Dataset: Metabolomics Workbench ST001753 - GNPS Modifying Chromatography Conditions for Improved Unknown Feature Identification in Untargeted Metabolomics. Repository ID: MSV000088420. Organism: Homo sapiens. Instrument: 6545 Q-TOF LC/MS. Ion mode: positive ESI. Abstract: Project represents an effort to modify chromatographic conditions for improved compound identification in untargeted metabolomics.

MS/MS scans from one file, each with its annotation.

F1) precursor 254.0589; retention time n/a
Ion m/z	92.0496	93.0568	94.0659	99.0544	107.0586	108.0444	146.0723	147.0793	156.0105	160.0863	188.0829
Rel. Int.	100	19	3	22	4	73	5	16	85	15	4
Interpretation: Ion C10H12N3O3S+, likely [M+H]+ of C10H11N3O3S; structure open. (p = 0.98).
Assigned peaks: 92.0496 C6H6N+ | 93.0568 C6H7N+• | 99.0544 C4H7N2O+ | 108.0444 C6H6NO+ | 147.0793 C8H9N3+• | 156.0105 C6H6NO2S+ (loss of C4H6N2O) | 160.0863 C9H10N3+ (loss of CH2O3S)

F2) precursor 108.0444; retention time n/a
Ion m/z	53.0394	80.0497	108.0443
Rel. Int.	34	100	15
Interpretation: Ion formula C6H6NO+; adduct and structure open. (p = 1.00).
Assigned peaks: 53.0394 C4H5+ (loss of C2HNO) | 80.0497 C5H6N+ (loss of CO) | 108.0443 C6H6NO+ precursor

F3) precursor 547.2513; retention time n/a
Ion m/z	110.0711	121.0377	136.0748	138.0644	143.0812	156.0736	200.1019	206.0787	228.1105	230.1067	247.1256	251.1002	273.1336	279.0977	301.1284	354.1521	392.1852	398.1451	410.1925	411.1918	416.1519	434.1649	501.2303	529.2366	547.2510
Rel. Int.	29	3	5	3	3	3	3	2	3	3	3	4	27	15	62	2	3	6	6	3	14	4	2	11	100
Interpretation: Ion C25H35N6O8+, likely [M+H]+ of C25H34N6O8; structure open. Likely class: Polypeptides. (p = 0.97).
Candidates for C25H34N6O8 [M+H]+, with the chance of each: 0.11 CCC(C)C(NC(=O)C(CC(=O)O)NC(=O)C(Cc1ccc(O)cc1)NC(=O)C(N)Cc1cnc[nH]1)C(=O)O (in silico) | 0.10 CC(C)CC(NC(=O)C(CC(=O)O)NC(=O)C(Cc1ccc(O)cc1)NC(=O)C(N)Cc1cnc[nH]1)C(=O)O (in silico) | 0.79 not listed
Assigned peaks: 110.0711 C5H8N3+ | 136.0748 C8H10NO+ | 143.0812 C6H11N2O2+ | 200.1019 C8H14N3O3+ | 398.1451 C19H20N5O5+ | 434.1649 C19H24N5O7+ | 547.2510 C25H35N6O8+ precursor

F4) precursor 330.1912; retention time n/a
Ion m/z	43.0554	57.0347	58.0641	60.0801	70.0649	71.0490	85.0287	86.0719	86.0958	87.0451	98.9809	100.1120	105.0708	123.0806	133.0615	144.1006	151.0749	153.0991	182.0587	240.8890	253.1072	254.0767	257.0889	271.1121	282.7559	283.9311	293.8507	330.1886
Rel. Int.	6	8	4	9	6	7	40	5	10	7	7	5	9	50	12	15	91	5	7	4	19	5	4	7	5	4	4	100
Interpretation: CAR 9:2;O2, C16H27NO6, [M+H]+; acylcarnitine by its class-specific fragments.
Assigned peaks: 58.0641 C3H8N+ | 60.0801 C3H10N+ | 70.0649 C4H8N+ | 71.0490 C4H7O+ | 85.0287 C4H5O2+ | 86.0958 C5H12N+ | 100.1120 C6H14N+ | 123.0806 C8H11O+ | 144.1006 C7H14NO2+ | 151.0749 C9H11O2+ | 253.1072 C13H17O5+ (loss of C3H11NO) | 330.1886 C16H28NO6+ precursor

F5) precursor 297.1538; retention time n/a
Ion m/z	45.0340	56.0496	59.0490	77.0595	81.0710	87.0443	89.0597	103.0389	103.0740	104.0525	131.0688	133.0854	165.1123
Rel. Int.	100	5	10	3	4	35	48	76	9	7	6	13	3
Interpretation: Ion C12H25O8+, likely [M+H]+ of C12H24O8; structure open. (p = 0.98).
Assigned peaks: 45.0340 C2H5O+ | 59.0490 C3H7O+ | 87.0443 C4H7O2+ | 89.0597 C4H9O2+ | 103.0389 C4H7O3+ | 133.0854 C6H13O3+

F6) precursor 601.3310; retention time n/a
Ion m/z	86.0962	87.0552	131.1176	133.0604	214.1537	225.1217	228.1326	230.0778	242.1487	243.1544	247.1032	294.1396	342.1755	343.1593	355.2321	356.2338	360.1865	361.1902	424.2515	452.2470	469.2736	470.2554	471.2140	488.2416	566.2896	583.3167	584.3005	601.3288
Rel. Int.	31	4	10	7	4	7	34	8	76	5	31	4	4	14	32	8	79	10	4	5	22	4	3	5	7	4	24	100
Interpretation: Ion C25H45N8O9+, likely [M+H]+ of C25H44N8O9; structure open. (p = 0.99).
Assigned peaks: 86.0962 C5H12N+ | 87.0552 C3H7N2O+ | 131.1176 C6H15N2O+ | 133.0604 C4H9N2O3+ | 214.1537 C10H20N3O2+ | 228.1326 C8H16N6O2+• | 230.0778 C9H8N7O+ | 242.1487 C11H20N3O3+ | 247.1032 C8H15N4O5+ | 294.1396 C9H20N5O6+ | 360.1865 C14H26N5O6+ | 470.2554 C16H36N7O9+ | 566.2896 C25H40N7O8+ (loss of H2O + NH3) | 583.3167 C25H43N8O8+ (loss of H2O) | 584.3005 C25H42N7O9+ (loss of NH3) | 601.3288 C25H45N8O9+ precursor

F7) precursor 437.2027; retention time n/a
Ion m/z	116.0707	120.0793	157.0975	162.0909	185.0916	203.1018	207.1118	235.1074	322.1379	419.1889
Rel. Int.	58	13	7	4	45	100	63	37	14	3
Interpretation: Ion C20H29N4O7+, likely [M+H]+ of C20H28N4O7; structure open. Likely class: Polypeptides. (p = 1.00).
Candidates for C20H28N4O7 [M+H]+, with the chance of each: 0.17 NC(CO)C(=O)NC(Cc1ccccc1)C(=O)NC(CO)C(=O)N1CCCC1C(=O)O (in silico) | 0.83 not listed
Assigned peaks: 116.0707 C5H10NO2+ | 157.0975 C7H13N2O2+ | 162.0909 C10H12NO+ | 185.0916 C8H13N2O3+ | 203.1018 C8H15N2O4+ | 207.1118 C11H15N2O2+ | 235.1074 C12H15N2O3+ | 322.1379 C15H20N3O5+

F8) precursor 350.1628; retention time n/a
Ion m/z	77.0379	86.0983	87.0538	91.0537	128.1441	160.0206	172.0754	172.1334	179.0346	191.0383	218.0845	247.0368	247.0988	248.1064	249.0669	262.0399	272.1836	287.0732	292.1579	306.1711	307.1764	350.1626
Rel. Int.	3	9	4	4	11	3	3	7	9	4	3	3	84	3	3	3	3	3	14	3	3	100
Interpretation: Ion C18H25ClN3O2+, likely [M+H]+ of C18H24ClN3O2; structure open. (p = 0.94).
Candidates for C18H24ClN3O2 [M+H]+, with the chance of each: 0.05 CC(=O)OCCNCCCC(C)Nc1ccnc2cc(Cl)ccc12 (in silico) | 0.05 CCN(CCCC(C)Nc1ccnc2cc(Cl)ccc12)CC(=O)O (in silico) | 0.03 CCN(CCCC(C)Nc1ccnc2cccc(Cl)c12)CC(=O)O (in silico) | 0.87 not listed
Assigned peaks: 77.0379 C6H5+ | 91.0537 C7H7+ | 172.0754 C11H10NO+ | 172.1334 C9H18NO2+ | 247.0988 C14H16ClN2+ | 350.1626 C18H25ClN3O2+ precursor

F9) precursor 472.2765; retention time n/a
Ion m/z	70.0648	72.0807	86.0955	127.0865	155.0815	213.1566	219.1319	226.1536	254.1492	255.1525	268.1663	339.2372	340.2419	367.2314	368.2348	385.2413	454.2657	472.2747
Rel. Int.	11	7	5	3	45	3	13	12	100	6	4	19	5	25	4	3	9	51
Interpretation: Ion C21H38N5O7+, likely [M+H]+ of C21H37N5O7; structure open. (p = 0.96).
Candidates for C21H37N5O7 [M+H]+, with the chance of each: 0.10 CCC(C)C(NC(=O)C(NC(=O)CNC(=O)C1CCCN1)C(C)C)C(=O)NC(CO)C(=O)O (in silico) | 0.04 CC(C)CC(NC(=O)C(NC(=O)CNC(=O)C1CCCN1)C(C)C)C(=O)NC(CO)C(=O)O (in silico) | 0.86 not listed
Assigned peaks: 70.0648 C4H8N+ | 72.0807 C4H10N+ | 86.0955 C5H12N+ | 155.0815 C7H11N2O2+ | 226.1536 C11H20N3O2+ | 254.1492 C12H20N3O3+ | 454.2657 C21H36N5O6+ (loss of H2O) | 472.2747 C21H38N5O7+ precursor

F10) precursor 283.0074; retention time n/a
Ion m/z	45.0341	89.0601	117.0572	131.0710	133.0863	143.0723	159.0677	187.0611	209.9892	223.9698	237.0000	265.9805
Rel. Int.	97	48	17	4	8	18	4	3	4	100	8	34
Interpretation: Ion C11H12BrN2O2+, likely [M+H]+ of C11H11BrN2O2; structure open. (p = 0.70).
Candidates for C11H11BrN2O2 [M+H]+, with the chance of each: 0.18 5-Bromo-tryptophan, NC(Cc1c[nH]c2ccc(Br)cc12)C(=O)O | 0.04 2-amino-3-(6-bromo-1H-indol-3-yl)propanoic acid, NC(Cc1c[nH]c2cc(Br)ccc12)C(=O)O | 0.78 not listed
Assigned peaks: 45.0341 C2H5O+ | 117.0572 C8H7N+• | 143.0723 C10H9N+• | 223.9698 C9H7BrNO+ (loss of C2H5NO) | 265.9805 C11H9BrNO2+ (loss of NH3)

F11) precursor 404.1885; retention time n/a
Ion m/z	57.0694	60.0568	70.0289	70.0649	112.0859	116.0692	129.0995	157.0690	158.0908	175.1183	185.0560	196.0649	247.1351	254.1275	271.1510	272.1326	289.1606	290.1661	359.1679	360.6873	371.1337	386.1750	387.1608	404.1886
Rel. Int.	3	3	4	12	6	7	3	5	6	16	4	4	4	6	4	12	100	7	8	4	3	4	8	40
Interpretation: Ion C14H26N7O7+, likely [M+H]+ of C14H25N7O7; structure open. (p = 0.96).
Candidates for C14H25N7O7 [M+H]+, with the chance of each: 0.52 Asp-Asn-Arg, NC(=O)CC(NC(=O)C(N)CC(=O)O)C(=O)NC(CCCN=C(N)N)C(=O)O | 0.48 not listed
Assigned peaks: 70.0649 C4H8N+ | 112.0859 C5H10N3+ | 175.1183 C6H15N4O2+ | 271.1510 C10H19N6O3+ | 289.1606 C10H21N6O4+ | 359.1679 C13H23N6O6+ (loss of CH3NO) | 387.1608 C14H23N6O7+ (loss of NH3) | 404.1886 C14H26N7O7+ precursor

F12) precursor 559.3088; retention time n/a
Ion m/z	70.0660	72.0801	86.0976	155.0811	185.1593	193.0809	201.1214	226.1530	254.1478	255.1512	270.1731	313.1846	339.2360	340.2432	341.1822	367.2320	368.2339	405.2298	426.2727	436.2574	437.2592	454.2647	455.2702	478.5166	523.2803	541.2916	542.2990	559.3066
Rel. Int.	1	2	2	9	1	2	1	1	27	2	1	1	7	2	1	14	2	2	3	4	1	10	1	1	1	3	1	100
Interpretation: Ion C24H43N6O9+, likely [M+H]+ of C24H42N6O9; structure open. (p = 0.93).
Candidates for C24H42N6O9 [M+H]+, with the chance of each: 0.23 CC(C)CC(NC(=O)C(NC(=O)CNC(=O)C1CCCN1)C(C)C)C(=O)NC(CO)C(=O)NC(CO)C(=O)O | 0.04 CCC(C)C(NC(=O)C(NC(=O)CNC(=O)C1CCCN1)C(C)C)C(=O)NC(CO)C(=O)NC(CO)C(=O)O (in silico) | 0.73 not listed
Assigned peaks: 72.0801 C4H10N+ | 155.0811 C7H11N2O2+ | 193.0809 C6H13N2O5+ | 254.1478 C10H18N6O2+• | 339.2360 C16H35O7+ | 340.2432 C14H34N3O6+ | 405.2298 C12H33N6O9+ | 454.2647 C21H36N5O6+ | 559.3066 C24H43N6O9+ precursor

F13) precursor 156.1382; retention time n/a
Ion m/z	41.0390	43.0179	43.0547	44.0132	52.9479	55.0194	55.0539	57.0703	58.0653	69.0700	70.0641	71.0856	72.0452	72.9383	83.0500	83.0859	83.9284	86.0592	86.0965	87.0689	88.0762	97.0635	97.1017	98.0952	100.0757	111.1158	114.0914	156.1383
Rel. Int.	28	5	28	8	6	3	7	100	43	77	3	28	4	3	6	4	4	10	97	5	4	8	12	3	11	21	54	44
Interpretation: Ion formula C9H18NO+; adduct and structure open. (p = 1.00).
Assigned peaks: 41.0390 C3H5+ | 43.0179 C2H3O+ | 43.0547 C3H7+ | 44.0132 CH2NO+ | 55.0539 C4H7+ | 57.0703 C4H9+ (loss of C5H9NO) | 58.0653 C3H8N+ (loss of C6H10O) | 69.0700 C5H9+ (loss of C4H9NO) | 71.0856 C5H11+ (loss of C4H7NO) | 86.0592 C4H8NO+ (loss of C5H10) | 86.0965 C5H12N+ (loss of C4H6O) | 88.0762 C4H10NO+ (loss of C5H8) | 97.1017 C7H13+ (loss of C2H5NO) | 100.0757 C5H10NO+ (loss of C4H8) | 111.1158 C8H15+ (loss of CH3NO) | 114.0914 C6H12NO+ (loss of C3H6) | 156.1383 C9H18NO+ precursor

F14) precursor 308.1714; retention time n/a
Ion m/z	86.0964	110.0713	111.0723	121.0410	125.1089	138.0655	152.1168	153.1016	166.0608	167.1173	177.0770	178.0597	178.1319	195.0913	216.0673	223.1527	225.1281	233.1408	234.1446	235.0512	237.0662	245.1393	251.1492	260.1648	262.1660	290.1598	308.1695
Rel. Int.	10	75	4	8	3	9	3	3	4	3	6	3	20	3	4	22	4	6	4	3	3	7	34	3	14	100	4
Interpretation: Ion C14H22N5O3+, likely [M+H]+ of C14H21N5O3; structure open. (p = 0.92).
Candidates for C14H21N5O3 [M+H]+, with the chance of each: 0.11 CC(C)CC1NC(=O)CNC(=O)C(Cc2cnc[nH]2)NC1=O (in silico) | 0.09 CC(C)CC1NC(=O)C(Cc2cnc[nH]2)NC(=O)CNC1=O (in silico) | 0.80 not listed
Assigned peaks: 86.0964 C5H12N+ | 110.0713 C5H8N3+ | 138.0655 C6H8N3O+ | 166.0608 C7H8N3O2+ | 177.0770 C8H9N4O+ | 245.1393 C13H17N4O+ (loss of CH5NO2) | 251.1492 C12H19N4O2+ (loss of C2H3NO) | 262.1660 C13H20N5O+ (loss of CH2O2) | 290.1598 C14H20N5O2+ (loss of H2O) | 308.1695 C14H22N5O3+ precursor

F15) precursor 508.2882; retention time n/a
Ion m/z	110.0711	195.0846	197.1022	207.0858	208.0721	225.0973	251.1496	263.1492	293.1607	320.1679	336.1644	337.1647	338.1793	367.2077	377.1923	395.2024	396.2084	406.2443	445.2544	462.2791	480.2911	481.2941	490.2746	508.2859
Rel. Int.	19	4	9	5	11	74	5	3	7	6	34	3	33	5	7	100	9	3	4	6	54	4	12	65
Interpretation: Ion C23H38N7O6+, likely [M+H]+ of C23H37N7O6; structure open. (p = 0.98).
Assigned peaks: 110.0711 C5H8N3+ | 207.0858 C8H15O6+ | 208.0721 C9H10N3O3+ | 225.0973 C9H13N4O3+ | 251.1496 C12H19N4O2+ | 293.1607 C14H21N4O3+ | 320.1679 C10H22N7O5+ | 336.1644 C15H22N5O4+ | 367.2077 C16H27N6O4+ | 377.1923 C17H25N6O4+ | 395.2024 C17H27N6O5+ | 480.2911 C22H38N7O5+ (loss of CO) | 490.2746 C23H36N7O5+ (loss of H2O) | 508.2859 C23H38N7O6+ precursor

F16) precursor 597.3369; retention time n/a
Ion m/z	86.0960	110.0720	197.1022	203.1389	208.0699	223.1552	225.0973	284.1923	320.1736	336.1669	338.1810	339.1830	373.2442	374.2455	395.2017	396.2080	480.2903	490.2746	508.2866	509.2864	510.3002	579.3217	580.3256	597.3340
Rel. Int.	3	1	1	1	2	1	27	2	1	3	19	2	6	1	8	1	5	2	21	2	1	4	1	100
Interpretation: Ion C26H45N8O8+, likely [M+H]+ of C26H44N8O8; structure open. (p = 0.91).
Assigned peaks: 86.0960 C5H12N+ | 223.1552 C11H19N4O+ | 284.1923 C9H26N5O5+ | 395.2017 C17H27N6O5+ | 480.2903 C22H38N7O5+ | 490.2746 C23H36N7O5+ | 508.2866 C23H38N7O6+ (loss of C3H7NO2) | 579.3217 C26H43N8O7+ (loss of H2O) | 597.3340 C26H45N8O8+ precursor

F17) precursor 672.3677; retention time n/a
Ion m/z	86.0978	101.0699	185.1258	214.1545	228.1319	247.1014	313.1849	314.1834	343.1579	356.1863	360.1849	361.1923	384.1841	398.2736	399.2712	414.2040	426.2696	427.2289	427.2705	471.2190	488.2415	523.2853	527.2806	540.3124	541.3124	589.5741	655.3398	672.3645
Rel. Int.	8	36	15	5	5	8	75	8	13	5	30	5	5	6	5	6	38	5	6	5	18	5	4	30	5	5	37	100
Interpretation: Ion C28H50N9O10+, likely [M+H]+ of C28H49N9O10; structure open. (p = 0.98).
Assigned peaks: 101.0699 C4H9N2O+ | 214.1545 C10H20N3O2+ | 313.1849 C13H29O8+ | 314.1834 C14H20N9+ | 360.1849 C13H30NO10+ | 399.2712 C18H35N6O4+ | 414.2040 C11H28N9O8+ | 471.2190 C19H31N6O8+ | 488.2415 C14H34N9O10+ | 523.2853 C24H39N6O7+ | 527.2806 C23H39N6O8+ | 540.3124 C24H42N7O7+ | 655.3398 C28H47N8O10+ (loss of NH3) | 672.3645 C28H50N9O10+ precursor

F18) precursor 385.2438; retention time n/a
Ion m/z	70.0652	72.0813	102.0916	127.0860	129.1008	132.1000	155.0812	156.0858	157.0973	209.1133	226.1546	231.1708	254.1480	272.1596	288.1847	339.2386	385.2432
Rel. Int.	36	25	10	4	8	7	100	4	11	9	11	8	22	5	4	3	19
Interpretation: Ion C18H33N4O5+, likely [M+H]+ of C18H32N4O5; structure open. (p = 0.97).
Candidates for C18H32N4O5 [M+H]+, with the chance of each: 0.10 CC(C)CC(NC(=O)C(NC(=O)CNC(=O)C1CCCN1)C(C)C)C(=O)O (in silico) | 0.07 CCC(C)C(NC(=O)C(NC(=O)CNC(=O)C1CCCN1)C(C)C)C(=O)O (in silico) | 0.83 not listed
Assigned peaks: 70.0652 C4H8N+ | 72.0813 C4H10N+ | 102.0916 C5H12NO+ | 127.0860 C6H11N2O+ | 155.0812 C7H11N2O2+ | 157.0973 C7H13N2O2+ | 209.1133 C7H17N2O5+ | 226.1546 C11H20N3O2+ | 231.1708 C11H23N2O3+ | 272.1596 C12H22N3O4+ | 385.2432 C18H33N4O5+ precursor

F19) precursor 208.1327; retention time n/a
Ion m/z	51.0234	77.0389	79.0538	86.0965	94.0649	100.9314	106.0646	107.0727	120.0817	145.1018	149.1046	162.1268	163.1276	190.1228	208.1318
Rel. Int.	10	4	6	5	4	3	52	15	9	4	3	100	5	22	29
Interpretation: Ion formula C12H18NO2+; adduct and structure open. (p = 1.00).
Assigned peaks: 51.0234 C4H3+ | 79.0538 C6H7+ | 86.0965 C5H12N+ | 106.0646 C7H8N+ | 107.0727 C7H9N+• | 162.1268 C11H16N+ (loss of CH2O2) | 190.1228 C12H16NO+ (loss of H2O) | 208.1318 C12H18NO2+ precursor

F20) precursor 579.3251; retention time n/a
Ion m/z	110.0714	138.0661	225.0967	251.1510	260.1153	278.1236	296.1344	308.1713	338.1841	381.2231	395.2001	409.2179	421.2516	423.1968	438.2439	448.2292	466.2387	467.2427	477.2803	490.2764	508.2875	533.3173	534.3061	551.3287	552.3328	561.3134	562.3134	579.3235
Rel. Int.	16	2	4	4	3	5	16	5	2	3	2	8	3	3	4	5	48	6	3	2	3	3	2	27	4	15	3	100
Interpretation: Ion C26H43N8O7+, likely [M+H]+ of C26H42N8O7; structure open. Likely class: Carboxylic acids and derivatives. (p = 0.95).
Assigned peaks: 110.0714 C5H8N3+ | 138.0661 C6H8N3O+ | 296.1344 C12H18N5O4+ | 308.1713 C14H22N5O3+ | 381.2231 C17H29N6O4+ | 395.2001 C12H27N8O7+ | 409.2179 C18H29N6O5+ | 421.2516 C15H33N8O6+ | 423.1968 C18H27N6O6+ | 438.2439 C19H32N7O5+ | 448.2292 C20H30N7O5+ | 466.2387 C20H32N7O6+ | 477.2803 C23H37N6O5+ | 508.2875 C23H38N7O6+ (loss of C3H5NO) | 533.3173 C25H41N8O5+ (loss of CH2O2) | 551.3287 C25H43N8O6+ (loss of CO) | 561.3134 C26H41N8O6+ (loss of H2O) | 579.3235 C26H43N8O7+ precursor

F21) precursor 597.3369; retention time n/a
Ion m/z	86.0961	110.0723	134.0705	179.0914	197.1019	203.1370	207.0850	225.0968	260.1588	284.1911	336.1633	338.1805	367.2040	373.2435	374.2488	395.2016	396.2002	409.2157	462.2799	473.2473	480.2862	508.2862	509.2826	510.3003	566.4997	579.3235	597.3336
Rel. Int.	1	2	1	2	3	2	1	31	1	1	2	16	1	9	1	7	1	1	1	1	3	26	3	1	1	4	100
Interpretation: Ion C26H45N8O8+, likely [M+H]+ of C26H44N8O8; structure open. Likely class: Polypeptides. (p = 0.90).
Assigned peaks: 86.0961 C5H12N+ | 134.0705 C7H8N3+ | 395.2016 C17H27N6O5+ | 396.2002 C20H30NO7+ | 508.2862 C23H38N7O6+ (loss of C3H7NO2) | 509.2826 C22H37N8O6+ (loss of C4H8O2) | 510.3003 C23H40N7O6+ (loss of C3H5NO2) | 579.3235 C26H43N8O7+ (loss of H2O) | 597.3336 C26H45N8O8+ precursor

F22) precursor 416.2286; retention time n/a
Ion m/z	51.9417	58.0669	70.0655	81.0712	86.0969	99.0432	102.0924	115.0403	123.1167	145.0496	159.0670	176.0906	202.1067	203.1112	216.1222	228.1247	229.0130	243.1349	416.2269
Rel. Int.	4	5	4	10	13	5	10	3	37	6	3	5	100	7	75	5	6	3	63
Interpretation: Ion C20H34NO8+, likely [M+H]+ of C20H33NO8; structure open. (p = 0.93).
Candidates for C20H33NO8 [M+H]+, with the chance of each: 0.17 COC(=O)CCC(=O)OCCN1C(C)(C)CC(OC(=O)CCC(=O)O)CC1(C)C (in silico) | 0.83 not listed
Assigned peaks: 86.0969 C5H12N+ | 99.0432 C5H7O2+ | 123.1167 C9H15+ | 145.0496 C6H9O4+ | 176.0906 C7H14NO4+ | 202.1067 C9H16NO4+ | 216.1222 C10H18NO4+ | 416.2269 C20H34NO8+ precursor
